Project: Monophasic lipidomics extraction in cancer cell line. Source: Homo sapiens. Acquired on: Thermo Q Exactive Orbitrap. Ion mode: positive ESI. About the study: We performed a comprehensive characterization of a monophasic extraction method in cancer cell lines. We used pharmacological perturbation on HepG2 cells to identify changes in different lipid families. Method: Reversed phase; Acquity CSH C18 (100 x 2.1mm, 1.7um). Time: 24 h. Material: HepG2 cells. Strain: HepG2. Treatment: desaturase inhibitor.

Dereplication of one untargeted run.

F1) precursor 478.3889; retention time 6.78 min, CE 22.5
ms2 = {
    88.112: (100, "C5H14N+"),
    102.128: 2
}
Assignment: Ion formula C29H52NO4+; adduct and structure open. Estimated probability 0.97.

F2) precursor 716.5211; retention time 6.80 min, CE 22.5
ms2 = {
    184.073: (100, "C5H15NO4P+"),
    237.079: 3,
    355.070: 7,
    359.030: 2,
    429.085: 4,
    716.520: (8, "precursor")
}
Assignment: Ion formula C39H75NO8P+; adduct and structure open. Estimated probability 0.92.

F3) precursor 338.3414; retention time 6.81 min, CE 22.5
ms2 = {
    60.081: (100, "C3H10N+"),
    81.070: (5, "C6H9+"),
    83.086: (8, "C6H11+"),
    87.937: 6,
    88.112: (13, "C5H14N+"),
    95.085: (6, "C7H11+"),
    111.117: (6, "C8H15+"),
    163.148: (5, "C12H19+"),
    209.258: 5,
    303.307: 9,
    321.316: (25, "C22H41O+ loss of NH3"),
    326.118: 7,
    338.341: (59, "precursor")
}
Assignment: Ion formula C22H44NO+; adduct and structure open. Estimated probability 1.00.
